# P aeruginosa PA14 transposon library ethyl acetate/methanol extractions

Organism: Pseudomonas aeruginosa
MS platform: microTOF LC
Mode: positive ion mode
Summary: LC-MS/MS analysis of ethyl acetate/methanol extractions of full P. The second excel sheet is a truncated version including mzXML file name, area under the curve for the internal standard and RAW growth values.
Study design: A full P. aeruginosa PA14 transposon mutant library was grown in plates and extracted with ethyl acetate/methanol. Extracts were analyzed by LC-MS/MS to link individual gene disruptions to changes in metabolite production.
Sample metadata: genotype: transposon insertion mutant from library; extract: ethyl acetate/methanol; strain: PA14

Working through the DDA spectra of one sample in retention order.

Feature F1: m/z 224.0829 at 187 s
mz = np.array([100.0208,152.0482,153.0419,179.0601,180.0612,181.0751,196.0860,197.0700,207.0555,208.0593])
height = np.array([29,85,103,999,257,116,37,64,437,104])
annotation = ["","C11H6N+ (C2H4N2O lost)","","C12H7N2+ (CH3NO lost)","","C12H9N2+ (HNCO lost)","","C12H9N2O+ (HCN lost)","C13H7N2O+ (NH3 lost)",""]
Result: Likely formula C13H9N3O ([M+H]+, ion C13H10N3O+). Estimated probability 0.91.
Structure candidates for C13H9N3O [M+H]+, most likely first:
  0.45 phenazine-1-carboxamide, NC(=O)c1cccc2nc3ccccc3nc12
  0.55 not listed

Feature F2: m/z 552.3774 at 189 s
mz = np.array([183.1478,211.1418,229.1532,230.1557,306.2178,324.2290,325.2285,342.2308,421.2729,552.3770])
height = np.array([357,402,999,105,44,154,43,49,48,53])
annotation = ["","","C11H21N2O3+","","C17H28N3O2+","C17H30N3O3+","","","","precursor"]
Result: Likely formula C28H49N5O6 ([M+H]+, ion C28H50N5O6+). Estimated probability 0.95.
Structure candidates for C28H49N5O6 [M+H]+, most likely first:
  0.33 CC(C)CC(N)C(=O)N1CCCC1C(=O)NC(CC(C)C)C(=O)N1CCCC1C(=O)NC(CC(C)C)C(=O)O
  0.10 CCC(C)C(N)C(=O)N1CCCC1C(=O)NC(C(=O)N1CCCC1C(=O)NC(C(=O)O)C(C)CC)C(C)CC (in silico)
  0.57 not listed

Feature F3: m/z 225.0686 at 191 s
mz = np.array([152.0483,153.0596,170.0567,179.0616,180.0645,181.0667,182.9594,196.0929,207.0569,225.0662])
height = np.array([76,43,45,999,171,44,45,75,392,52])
annotation = ["C11H6N+ (C2H3NO2 lost)","","","C12H7N2+ (CH2O2 lost)","","","","","C13H7N2O+ (H2O lost)","precursor"]
Result: Best structure, with high confidence: phenazine-1-carboxylic acid, O=C(O)c1cccc2nc3ccccc3nc12 (C13H8N2O2, [M+H]+). Class: Diazanaphthalenes. Estimated probability 0.94.
Structure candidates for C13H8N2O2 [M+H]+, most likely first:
  0.94 phenazine-1-carboxylic acid, O=C(O)c1cccc2nc3ccccc3nc12
  0.06 not listed

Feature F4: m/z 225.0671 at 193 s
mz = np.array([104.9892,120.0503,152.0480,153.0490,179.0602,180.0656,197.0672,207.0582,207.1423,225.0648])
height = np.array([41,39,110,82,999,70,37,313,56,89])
annotation = ["","","C11H6N+ (C2H3NO2 lost)","","C12H7N2+ (CH2O2 lost)","","","","","precursor"]
Result: Best structure, with high confidence: phenazine-1-carboxylic acid, O=C(O)c1cccc2nc3ccccc3nc12 (C13H8N2O2, [M+H]+). Class: Diazanaphthalenes. Estimated probability 0.96.
Structure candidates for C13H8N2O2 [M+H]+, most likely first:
  0.96 phenazine-1-carboxylic acid, O=C(O)c1cccc2nc3ccccc3nc12
  0.04 not listed

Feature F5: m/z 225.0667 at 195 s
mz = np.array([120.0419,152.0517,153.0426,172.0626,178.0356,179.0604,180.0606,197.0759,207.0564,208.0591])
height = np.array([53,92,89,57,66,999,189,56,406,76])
annotation = ["","","","","","C12H7N2+ (CH2O2 lost)","","","C13H7N2O+ (H2O lost)",""]
Result: Best structure, with high confidence: phenazine-1-carboxylic acid, O=C(O)c1cccc2nc3ccccc3nc12 (C13H8N2O2, [M+H]+). Class: Diazanaphthalenes. Estimated probability 0.93.
Structure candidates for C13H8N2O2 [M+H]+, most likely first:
  0.93 phenazine-1-carboxylic acid, O=C(O)c1cccc2nc3ccccc3nc12
  0.07 not listed

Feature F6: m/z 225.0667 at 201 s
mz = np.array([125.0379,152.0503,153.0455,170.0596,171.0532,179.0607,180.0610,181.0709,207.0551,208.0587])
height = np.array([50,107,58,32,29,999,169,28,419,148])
annotation = ["","C11H6N+ (C2H3NO2 lost)","","","","C12H7N2+ (CH2O2 lost)","","","C13H7N2O+ (H2O lost)",""]
Result: Best structure, with high confidence: phenazine-1-carboxylic acid, O=C(O)c1cccc2nc3ccccc3nc12 (C13H8N2O2, [M+H]+). Class: Diazanaphthalenes. Estimated probability 0.95.
Structure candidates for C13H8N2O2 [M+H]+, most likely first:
  0.95 phenazine-1-carboxylic acid, O=C(O)c1cccc2nc3ccccc3nc12
  0.05 not listed

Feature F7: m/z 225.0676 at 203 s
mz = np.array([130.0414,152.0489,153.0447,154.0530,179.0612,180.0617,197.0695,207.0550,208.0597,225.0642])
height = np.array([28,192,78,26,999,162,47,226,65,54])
annotation = ["","C11H6N+ (C2H3NO2 lost)","","","C12H7N2+ (CH2O2 lost)","","C12H9N2O+ (CO lost)","C13H7N2O+ (H2O lost)","","precursor"]
Result: Best structure, with high confidence: phenazine-1-carboxylic acid, O=C(O)c1cccc2nc3ccccc3nc12 (C13H8N2O2, [M+H]+). Class: Diazanaphthalenes. Estimated probability 0.97.
Structure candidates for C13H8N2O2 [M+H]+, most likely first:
  0.97 phenazine-1-carboxylic acid, O=C(O)c1cccc2nc3ccccc3nc12
  0.03 not listed

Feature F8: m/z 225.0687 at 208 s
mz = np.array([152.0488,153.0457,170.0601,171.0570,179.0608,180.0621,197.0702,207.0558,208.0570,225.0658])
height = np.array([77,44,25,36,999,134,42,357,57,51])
annotation = ["C11H6N+ (C2H3NO2 lost)","","","","C12H7N2+ (CH2O2 lost)","","C12H9N2O+ (CO lost)","C13H7N2O+ (H2O lost)","","precursor"]
Result: Best structure, with high confidence: phenazine-1-carboxylic acid, O=C(O)c1cccc2nc3ccccc3nc12 (C13H8N2O2, [M+H]+). Class: Diazanaphthalenes. Estimated probability 0.96.
Structure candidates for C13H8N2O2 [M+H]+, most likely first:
  0.96 phenazine-1-carboxylic acid, O=C(O)c1cccc2nc3ccccc3nc12
  0.04 not listed

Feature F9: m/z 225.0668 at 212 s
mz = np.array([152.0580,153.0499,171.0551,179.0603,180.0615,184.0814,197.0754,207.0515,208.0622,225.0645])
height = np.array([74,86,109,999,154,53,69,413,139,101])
annotation = ["","","C10H7N2O+ (C3H2O lost)","C12H7N2+ (CH2O2 lost)","","","","","","precursor"]
Result: Best structure, with high confidence: phenazine-1-carboxylic acid, O=C(O)c1cccc2nc3ccccc3nc12 (C13H8N2O2, [M+H]+). Class: Diazanaphthalenes. Estimated probability 0.94.
Structure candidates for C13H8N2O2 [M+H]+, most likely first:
  0.94 phenazine-1-carboxylic acid, O=C(O)c1cccc2nc3ccccc3nc12
  0.06 not listed

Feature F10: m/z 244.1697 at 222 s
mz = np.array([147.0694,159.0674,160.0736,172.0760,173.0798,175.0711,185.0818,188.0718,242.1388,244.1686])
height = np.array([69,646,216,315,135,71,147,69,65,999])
annotation = ["","","","C11H10NO+ from *CCc1cc(=O)c2ccccc2[nH]1","","","","","","precursor"]
Result: Best structure, with high confidence: HHQ, CCCCCCCc1cc(=O)c2ccccc2[nH]1 (C16H21NO, [M+H]+). Class: Quinolines and derivatives. Estimated probability 0.90.
Structure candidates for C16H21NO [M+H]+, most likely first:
  0.90 HHQ, CCCCCCCc1cc(=O)c2ccccc2[nH]1
  0.10 not listed

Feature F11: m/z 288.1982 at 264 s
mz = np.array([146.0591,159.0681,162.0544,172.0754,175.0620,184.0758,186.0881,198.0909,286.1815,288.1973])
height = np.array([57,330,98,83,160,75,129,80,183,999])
annotation = ["C9H8NO+","","C9H8NO2+","C11H10NO+","","","","","","precursor"]
Result: Composition C18H26NO2+; not identified further. Class: Quinolines and derivatives. Estimated probability 1.00.

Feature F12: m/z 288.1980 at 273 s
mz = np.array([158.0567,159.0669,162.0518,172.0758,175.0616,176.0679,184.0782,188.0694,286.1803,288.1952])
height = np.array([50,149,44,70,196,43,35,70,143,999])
annotation = ["","","","C11H10NO+","","","","C11H10NO2+","","precursor"]
Result: Composition C18H26NO2+; not identified further. Class: Quinolines and derivatives. Estimated probability 1.00.

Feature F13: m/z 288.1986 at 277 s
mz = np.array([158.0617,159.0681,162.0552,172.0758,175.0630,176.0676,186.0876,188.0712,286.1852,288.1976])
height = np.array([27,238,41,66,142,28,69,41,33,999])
annotation = ["C10H8NO+","","C9H8NO2+","C11H10NO+","","","","C11H10NO2+","","precursor"]
Result: Composition C18H26NO2+; not identified further. Class: Quinolines and derivatives. Estimated probability 1.00.

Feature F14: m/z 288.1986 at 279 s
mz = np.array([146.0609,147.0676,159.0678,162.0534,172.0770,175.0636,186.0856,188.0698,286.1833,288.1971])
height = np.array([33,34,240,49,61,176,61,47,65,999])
annotation = ["C9H8NO+","","","C9H8NO2+","C11H10NO+","","","C11H10NO2+","","precursor"]
Result: Composition C18H26NO2+; not identified further. Class: Quinolines and derivatives. Estimated probability 1.00.

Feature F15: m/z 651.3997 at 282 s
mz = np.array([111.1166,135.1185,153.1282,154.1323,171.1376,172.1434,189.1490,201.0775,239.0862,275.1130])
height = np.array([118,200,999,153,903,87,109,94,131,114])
annotation = ["C8H15+","C10H15+","C10H17O+","","C10H19O2+","","C10H21O3+","C9H13O5+","C19H11+","C12H19O7+"]
Result: Likely formula C32H58O13 ([M+H]+, ion C32H59O13+). Class: Fatty Acyls. Estimated probability 0.96.
Structure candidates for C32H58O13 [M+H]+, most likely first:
  0.49 Rha-Rha-C10-C10, CCCCCCCC(CC(=O)O)OC(=O)CC(CCCCCCC)OC1OC(C)C(O)C(O)C1OC1OC(C)C(O)C(O)C1O
  0.10 CCCCCCCC(CC(=O)O)OC(=O)CC(CCCCCCC)OC1OC(C)C(O)C(OC2OC(C)C(O)C(O)C2O)C1O
  0.41 not listed

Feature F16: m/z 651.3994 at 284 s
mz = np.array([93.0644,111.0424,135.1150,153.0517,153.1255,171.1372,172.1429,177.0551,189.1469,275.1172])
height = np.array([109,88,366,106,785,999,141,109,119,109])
annotation = ["","C6H7O2+","C10H15+","","C10H17O+","C10H19O2+","","C10H9O3+","C10H21O3+",""]
Result: Likely formula C32H58O13 ([M+H]+, ion C32H59O13+). Class: Fatty Acyls. Estimated probability 0.96.
Structure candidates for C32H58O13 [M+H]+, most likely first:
  0.50 Rha-Rha-C10-C10, CCCCCCCC(CC(=O)O)OC(=O)CC(CCCCCCC)OC1OC(C)C(O)C(O)C1OC1OC(C)C(O)C(O)C1O
  0.08 CCCCCCCC(CC(=O)O)OC(=O)CC(CCCCCCC)OC1OC(C)C(O)C(OC2OC(C)C(O)C(O)C2O)C1O
  0.42 not listed

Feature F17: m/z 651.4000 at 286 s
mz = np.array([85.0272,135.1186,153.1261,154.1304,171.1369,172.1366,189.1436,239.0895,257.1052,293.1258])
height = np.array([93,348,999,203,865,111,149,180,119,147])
annotation = ["C4H5O2+","C10H15+","C10H17O+","","C10H19O2+","","","C12H15O5+","","C12H21O8+"]
Result: Likely formula C32H58O13 ([M+H]+, ion C32H59O13+). Class: Fatty Acyls. Estimated probability 0.96.
Structure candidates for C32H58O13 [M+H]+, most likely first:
  0.50 Rha-Rha-C10-C10, CCCCCCCC(CC(=O)O)OC(=O)CC(CCCCCCC)OC1OC(C)C(O)C(O)C1OC1OC(C)C(O)C(O)C1O
  0.08 CCCCCCCC(CC(=O)O)OC(=O)CC(CCCCCCC)OC1OC(C)C(O)C(OC2OC(C)C(O)C(O)C2O)C1O
  0.42 not listed

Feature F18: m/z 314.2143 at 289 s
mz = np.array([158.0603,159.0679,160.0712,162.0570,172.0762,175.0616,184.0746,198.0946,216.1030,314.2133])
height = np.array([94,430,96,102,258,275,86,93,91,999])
annotation = ["C10H8NO+","","","","C11H10NO+","","C12H10NO+","","C13H14NO2+ (C7H14 lost)","precursor"]
Result: Likely formula C20H27NO2 ([M+H]+, ion C20H28NO2+). Class: Quinolines and derivatives. Estimated probability 0.91.
Structure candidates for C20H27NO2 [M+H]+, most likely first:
  0.30 2-((Z)-undec-4'-enyl)-4-hydroxyquinoline N-oxide, CCCCCCC=CCCCc1cc(O)c2ccccc2[n+]1[O-]
  0.70 not listed

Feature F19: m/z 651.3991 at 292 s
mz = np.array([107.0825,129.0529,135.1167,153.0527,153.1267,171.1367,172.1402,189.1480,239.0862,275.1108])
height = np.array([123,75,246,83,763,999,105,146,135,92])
annotation = ["","C6H9O3+","C10H15+","C8H9O3+","C10H17O+","C10H19O2+","","C10H21O3+","C19H11+","C12H19O7+"]
Result: Composition C32H59O13+; not identified further. Class: Fatty Acyls. Estimated probability 1.00.

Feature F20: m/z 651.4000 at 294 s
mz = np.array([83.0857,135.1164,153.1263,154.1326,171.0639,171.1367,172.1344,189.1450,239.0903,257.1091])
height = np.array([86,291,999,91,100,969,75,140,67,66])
annotation = ["C6H11+","C10H15+","C10H17O+","","C8H11O4+","C10H19O2+","","","C12H15O5+",""]
Result: Composition C32H59O13+; not identified further. Class: Fatty Acyls. Estimated probability 1.00.

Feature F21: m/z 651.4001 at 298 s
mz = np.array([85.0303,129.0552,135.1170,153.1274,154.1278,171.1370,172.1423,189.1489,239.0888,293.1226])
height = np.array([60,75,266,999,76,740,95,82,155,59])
annotation = ["","C6H9O3+","C10H15+","C10H17O+","","C10H19O2+","","C10H21O3+","C12H15O5+","C12H21O8+"]
Result: Composition C32H59O13+; not identified further. Class: Fatty Acyls. Estimated probability 1.00.

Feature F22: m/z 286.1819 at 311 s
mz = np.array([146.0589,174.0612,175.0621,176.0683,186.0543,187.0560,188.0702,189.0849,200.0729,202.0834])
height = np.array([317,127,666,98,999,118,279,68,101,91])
annotation = ["C9H8NO+","","","","C11H8NO2+","","C11H10NO2+ (C7H14 lost)","","C12H10NO2+ (C6H14 lost)",""]
Result: Likely formula C18H23NO2 ([M+H]+, ion C18H24NO2+). Class: Quinolines and derivatives. Estimated probability 0.93.
Structure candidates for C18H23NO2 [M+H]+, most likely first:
  0.30 1-hydroxy-2-(non-1-en-1-yl)quinolin-4-one, CCCCCCCC=Cc1cc(=O)c2ccccc2n1O
  0.12 CCCCCCCC=Cc1[nH]c2ccccc2c(=O)c1O (in silico)
  0.58 not listed

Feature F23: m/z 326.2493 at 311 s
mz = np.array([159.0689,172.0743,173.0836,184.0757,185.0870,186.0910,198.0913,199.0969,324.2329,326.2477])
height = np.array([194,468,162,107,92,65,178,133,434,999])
annotation = ["","C11H10NO+","","C12H10NO+","","C12H12NO+","C13H12NO+","","","precursor"]
Result: Likely formula C22H31NO ([M+H]+, ion C22H32NO+). Class: Quinolines and derivatives. Estimated probability 0.96.
Structure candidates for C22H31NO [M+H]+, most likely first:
  0.30 2-[(E)-tridec-4-enyl]-1H-quinolin-4-one, CCCCCCCCC=CCCCc1cc(=O)c2ccccc2[nH]1
  0.05 3-[(E)-dodec-1-enyl]-2-methyl-1H-quinolin-4-one, CCCCCCCCCCC=Cc1c(C)[nH]c2ccccc2c1=O
  0.65 not listed

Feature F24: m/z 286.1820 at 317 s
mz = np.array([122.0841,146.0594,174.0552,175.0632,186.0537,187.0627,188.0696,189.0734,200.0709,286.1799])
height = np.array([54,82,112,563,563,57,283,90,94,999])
annotation = ["","C9H8NO+","C10H8NO2+","","C11H8NO2+","","C11H10NO2+ (C7H14 lost)","","C12H10NO2+ (C6H14 lost)","precursor"]
Result: Likely formula C18H23NO2 ([M+H]+, ion C18H24NO2+). Class: Quinolines and derivatives. Estimated probability 0.94.
Structure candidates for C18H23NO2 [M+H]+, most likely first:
  0.30 1-hydroxy-2-(non-1-en-1-yl)quinolin-4-one, CCCCCCCC=Cc1cc(=O)c2ccccc2n1O
  0.12 CCCCCCCC=Cc1[nH]c2ccccc2c(=O)c1O (in silico)
  0.58 not listed

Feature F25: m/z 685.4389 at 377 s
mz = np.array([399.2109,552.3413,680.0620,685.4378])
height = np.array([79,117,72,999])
annotation = ["C24H32O3P+","","","precursor"]
Result: Best structure, with high confidence: Tris(2,4-di-tert-butylphenyl)phosphate, CC(C)(C)c1ccc(OP(=O)(Oc2ccc(C(C)(C)C)cc2C(C)(C)C)Oc2ccc(C(C)(C)C)cc2C(C)(C)C)c(C(C)(C)C)c1 (C42H63O4P, [M+Na]+). Class: Organic phosphoric acids and derivatives. Another ion of the same compound would help confirm this. Estimated probability 0.93.

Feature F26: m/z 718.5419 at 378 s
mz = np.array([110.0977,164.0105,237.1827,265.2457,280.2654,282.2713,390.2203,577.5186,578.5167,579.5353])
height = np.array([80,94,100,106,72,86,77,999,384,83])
annotation = ["C7H12N+","C4H7NO4P+","C15H25O2+","","C18H34NO+","","","C37H69O4+","C36H68NO4+","C37H71O4+"]
Result: Likely formula C39H76NO8P ([M+H]+, ion C39H77NO8P+). Class: Glycerophospholipids. Estimated probability 0.95.

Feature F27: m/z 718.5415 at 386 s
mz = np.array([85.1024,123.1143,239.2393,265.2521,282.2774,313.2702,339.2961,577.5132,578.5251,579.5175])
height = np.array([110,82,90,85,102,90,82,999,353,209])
annotation = ["C6H13+","","C16H31O+","C18H33O+","C18H36NO+","C19H37O3+","","","C33H73NO4P+",""]
Result: Likely formula C39H76NO8P ([M+H]+, ion C39H77NO8P+). Class: Glycerophospholipids. Estimated probability 0.92.

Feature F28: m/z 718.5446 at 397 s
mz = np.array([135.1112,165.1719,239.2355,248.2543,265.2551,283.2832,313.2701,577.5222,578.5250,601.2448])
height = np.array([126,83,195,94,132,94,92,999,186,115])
annotation = ["","","C16H31O+","","C18H33O+","","C19H37O3+","C37H69O4+","",""]
Result: Composition C39H77NO8P+; not identified further. Class: Glycerophospholipids. Estimated probability 0.95.

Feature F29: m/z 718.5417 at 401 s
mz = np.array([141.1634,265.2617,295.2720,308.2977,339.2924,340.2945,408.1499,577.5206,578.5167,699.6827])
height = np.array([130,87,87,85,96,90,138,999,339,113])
annotation = ["C10H21+","","","C20H38NO+","","","","C37H69O4+","C36H68NO4+",""]
Result: Likely formula C39H76NO8P ([M+H]+, ion C39H77NO8P+). Class: Glycerophospholipids. Estimated probability 0.98.

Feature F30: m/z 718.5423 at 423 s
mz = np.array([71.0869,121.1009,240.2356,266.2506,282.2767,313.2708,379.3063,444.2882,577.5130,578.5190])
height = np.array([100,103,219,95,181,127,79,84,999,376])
annotation = ["C5H11+","C9H13+","","C17H32NO+","C18H36NO+","C19H37O3+","","C23H43NO5P+","",""]
Result: Composition C39H77NO8P+; not identified further. Class: Glycerophospholipids. Estimated probability 0.98.

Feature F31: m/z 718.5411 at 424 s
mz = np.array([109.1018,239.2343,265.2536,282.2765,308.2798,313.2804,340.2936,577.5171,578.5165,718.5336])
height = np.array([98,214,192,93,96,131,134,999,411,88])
annotation = ["C8H13+","C16H31O+","C18H33O+","C18H36NO+","","","","C37H69O4+","C36H68NO4+","precursor"]
Result: Likely formula C39H76NO8P ([M+H]+, ion C39H77NO8P+). Class: Glycerophospholipids. Estimated probability 0.98.

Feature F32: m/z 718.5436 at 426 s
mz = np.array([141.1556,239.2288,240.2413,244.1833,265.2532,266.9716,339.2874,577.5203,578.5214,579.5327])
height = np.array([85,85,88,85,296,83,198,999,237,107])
annotation = ["","","","","C18H33O+","","C21H39O3+","C37H69O4+","",""]
Result: Composition C39H77NO8P+; not identified further. Class: Glycerophospholipids. Estimated probability 0.96.

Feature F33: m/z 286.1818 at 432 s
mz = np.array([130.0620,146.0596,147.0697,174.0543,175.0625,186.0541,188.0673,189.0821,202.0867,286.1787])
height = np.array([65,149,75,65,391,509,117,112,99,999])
annotation = ["","C9H8NO+","","C10H8NO2+","","C11H8NO2+","","","C12H12NO2+ (C6H12 lost)","precursor"]
Result: Likely formula C18H23NO2 ([M+H]+, ion C18H24NO2+). Class: Quinolines and derivatives. Estimated probability 0.93.
Structure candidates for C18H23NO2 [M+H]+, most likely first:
  0.30 1-hydroxy-2-(non-1-en-1-yl)quinolin-4-one, CCCCCCCC=Cc1cc(=O)c2ccccc2n1O
  0.12 CCCCCCCC=Cc1[nH]c2ccccc2c(=O)c1O (in silico)
  0.58 not listed

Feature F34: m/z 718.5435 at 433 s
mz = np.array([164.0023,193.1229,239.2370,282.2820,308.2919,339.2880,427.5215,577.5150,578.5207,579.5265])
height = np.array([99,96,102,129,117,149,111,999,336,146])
annotation = ["","C12H17O2+","C16H31O+","C18H36NO+","C20H38NO+","C21H39O3+","","C37H69O4+","",""]
Result: Composition C39H77NO8P+; not identified further. Class: Glycerophospholipids. Estimated probability 1.00.

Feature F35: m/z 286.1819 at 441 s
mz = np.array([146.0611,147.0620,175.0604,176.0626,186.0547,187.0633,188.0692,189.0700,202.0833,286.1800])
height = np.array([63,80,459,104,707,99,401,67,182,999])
annotation = ["C9H8NO+","","","","C11H8NO2+","","C11H10NO2+ (C7H14 lost)","","","precursor"]
Result: Likely formula C18H23NO2 ([M+H]+, ion C18H24NO2+). Class: Quinolines and derivatives. Estimated probability 0.94.
Structure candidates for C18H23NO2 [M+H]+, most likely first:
  0.30 1-hydroxy-2-(non-1-en-1-yl)quinolin-4-one, CCCCCCCC=Cc1cc(=O)c2ccccc2n1O
  0.12 CCCCCCCC=Cc1[nH]c2ccccc2c(=O)c1O (in silico)
  0.58 not listed

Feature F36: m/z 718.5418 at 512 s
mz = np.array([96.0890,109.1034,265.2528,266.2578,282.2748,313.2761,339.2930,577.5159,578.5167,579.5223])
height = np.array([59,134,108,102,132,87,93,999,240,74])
annotation = ["","","C18H33O+","","","","","C37H69O4+","",""]
Result: Composition C39H77NO8P+; not identified further. Class: Glycerophospholipids. Estimated probability 1.00.

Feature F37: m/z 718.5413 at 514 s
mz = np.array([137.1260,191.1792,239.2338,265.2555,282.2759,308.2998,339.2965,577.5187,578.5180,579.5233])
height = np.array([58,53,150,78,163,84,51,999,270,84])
annotation = ["","C14H23+","","C18H33O+","C18H36NO+","","","C37H69O4+","C36H68NO4+",""]
Result: Likely formula C39H76NO8P ([M+H]+, ion C39H77NO8P+). Class: Glycerophospholipids. Estimated probability 0.91.

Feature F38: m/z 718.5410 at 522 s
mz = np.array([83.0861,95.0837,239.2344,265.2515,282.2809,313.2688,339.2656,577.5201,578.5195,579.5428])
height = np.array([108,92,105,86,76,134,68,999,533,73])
annotation = ["C6H11+","C7H11+","C16H31O+","C18H33O+","C18H36NO+","","","C37H69O4+","",""]
Result: Composition C39H77NO8P+; not identified further. Class: Glycerophospholipids. Estimated probability 1.00.
